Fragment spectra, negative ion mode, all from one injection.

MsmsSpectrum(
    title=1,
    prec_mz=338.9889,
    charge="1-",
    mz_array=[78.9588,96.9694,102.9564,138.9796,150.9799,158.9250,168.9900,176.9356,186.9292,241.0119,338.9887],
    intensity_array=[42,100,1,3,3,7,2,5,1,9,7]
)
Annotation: Ion C6H13O12P2-, likely [M-H]- of C6H14O12P2; structure open. Likely class: Organooxygen compounds. Elutes at 35 s. Collision energy 35.
Structure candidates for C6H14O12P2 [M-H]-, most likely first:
- Fosfructose, O=P(O)(O)OCC1OC(O)(COP(=O)(O)O)C(O)C1O, p=0.30
- 1,6-di-O-phosphono-fructose, O=C(COP(=O)(O)O)C(O)C(O)C(O)COP(=O)(O)O, p=0.14
- Fructose 2,6-bisphosphate, O=P(O)(O)OCC1OC(CO)(OP(=O)(O)O)C(O)C1O, p=0.13
- other, p=0.43
Fragment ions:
- 338.9887 precursor
- 241.0119 C6H10O8P- loss of H3PO4
- 96.9694 H2O4P-
- 78.9588 O3P-

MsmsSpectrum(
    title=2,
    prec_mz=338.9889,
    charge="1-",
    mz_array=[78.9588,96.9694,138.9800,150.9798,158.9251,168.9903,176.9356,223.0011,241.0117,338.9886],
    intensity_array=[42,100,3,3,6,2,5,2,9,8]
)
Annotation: Ion C6H13O12P2-, likely [M-H]- of C6H14O12P2; structure open. Likely class: Organooxygen compounds. Elutes at 45 s. Collision energy 35.
Structure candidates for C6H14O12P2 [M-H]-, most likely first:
- Fosfructose, O=P(O)(O)OCC1OC(O)(COP(=O)(O)O)C(O)C1O, p=0.30
- 1,6-di-O-phosphono-fructose, O=C(COP(=O)(O)O)C(O)C(O)C(O)COP(=O)(O)O, p=0.14
- Fructose 2,6-bisphosphate, O=P(O)(O)OCC1OC(CO)(OP(=O)(O)O)C(O)C1O, p=0.13
- other, p=0.43
Fragment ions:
- 338.9886 precursor
- 241.0117 C6H10O8P- loss of H3PO4
- 96.9694 H2O4P-
- 78.9588 O3P-

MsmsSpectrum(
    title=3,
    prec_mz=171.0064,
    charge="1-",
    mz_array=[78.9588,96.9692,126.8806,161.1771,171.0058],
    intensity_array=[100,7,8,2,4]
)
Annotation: Ion C3H8O6P-, likely [M-H]- of C3H9O6P; structure open. Elutes at 48 s. Collision energy 35.
Structure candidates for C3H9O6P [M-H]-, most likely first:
- Glycerol 3-phosphate, O=P(O)(O)OCC(O)CO, p=0.32
- Glycerol 2-phosphate, O=P(O)(O)OC(CO)CO, p=0.13
- 1,1-dihydroxypropan-2-yl dihydrogen phosphate, CC(OP(=O)(O)O)C(O)O, p=0.03
- other, p=0.52
Fragment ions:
- 171.0058 precursor
- 96.9692 H2O4P- loss of C3H6O2
- 78.9588 O3P- loss of C3H8O3

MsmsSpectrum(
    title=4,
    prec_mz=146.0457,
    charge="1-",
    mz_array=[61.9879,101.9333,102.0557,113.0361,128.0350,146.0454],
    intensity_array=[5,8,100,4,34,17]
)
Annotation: Composition C5H8NO4-; not identified further. Likely class: Carboxylic acids and derivatives. Elutes at 49 s. Collision energy 35.
Fragment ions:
- 146.0454 precursor
- 128.0350 C5H6NO3- loss of H2O
- 102.0557 C4H8NO2- loss of CO2

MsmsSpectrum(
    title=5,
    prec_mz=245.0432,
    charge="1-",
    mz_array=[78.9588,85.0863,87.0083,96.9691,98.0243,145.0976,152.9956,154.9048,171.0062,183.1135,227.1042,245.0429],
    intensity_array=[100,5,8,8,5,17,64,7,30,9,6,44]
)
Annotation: Composition C6H14O8P-; not identified further. Elutes at 50 s. Collision energy 35.
Fragment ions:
- 245.0429 precursor
- 171.0062 C3H8O6P- loss of C3H6O2
- 152.9956 C3H6O5P- loss of C3H8O3
- 96.9691 H2O4P-
- 87.0083 C3H3O3-
- 78.9588 O3P-

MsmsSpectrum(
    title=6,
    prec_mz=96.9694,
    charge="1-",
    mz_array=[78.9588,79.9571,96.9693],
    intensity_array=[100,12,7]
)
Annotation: Composition H2O4P-; not identified further. Possibly formed in the source. Elutes at 51 s. Collision energy 35.
Fragment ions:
- 96.9693 precursor
- 78.9588 O3P- loss of H2O

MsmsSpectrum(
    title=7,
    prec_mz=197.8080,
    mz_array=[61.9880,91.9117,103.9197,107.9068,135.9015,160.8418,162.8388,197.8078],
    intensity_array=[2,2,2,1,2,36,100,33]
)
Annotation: No annotation. Elutes at 53 s. Collision energy 35.

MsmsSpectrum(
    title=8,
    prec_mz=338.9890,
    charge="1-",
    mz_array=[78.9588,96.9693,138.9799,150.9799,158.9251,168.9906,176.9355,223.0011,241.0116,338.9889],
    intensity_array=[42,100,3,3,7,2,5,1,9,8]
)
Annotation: Ion C6H13O12P2-, likely [M-H]- of C6H14O12P2; structure open. Likely class: Organooxygen compounds. Elutes at 55 s. Collision energy 35.
Structure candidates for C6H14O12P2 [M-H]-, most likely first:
- Fosfructose, O=P(O)(O)OCC1OC(O)(COP(=O)(O)O)C(O)C1O, p=0.30
- 1,6-di-O-phosphono-fructose, O=C(COP(=O)(O)O)C(O)C(O)C(O)COP(=O)(O)O, p=0.14
- Fructose 2,6-bisphosphate, O=P(O)(O)OCC1OC(CO)(OP(=O)(O)O)C(O)C1O, p=0.13
- other, p=0.43
Fragment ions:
- 338.9889 precursor
- 241.0116 C6H10O8P- loss of H3PO4
- 96.9693 H2O4P-
- 78.9588 O3P-

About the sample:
Organism or sample type: Vibrio cholerae
MS platform: Thermo Fusion Orbitrap
Study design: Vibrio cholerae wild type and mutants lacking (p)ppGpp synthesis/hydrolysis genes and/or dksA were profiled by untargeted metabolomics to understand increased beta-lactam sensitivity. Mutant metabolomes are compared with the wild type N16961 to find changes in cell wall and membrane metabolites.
Material: bacterial cells
Method: rp neg
Strain: N16961 background
Data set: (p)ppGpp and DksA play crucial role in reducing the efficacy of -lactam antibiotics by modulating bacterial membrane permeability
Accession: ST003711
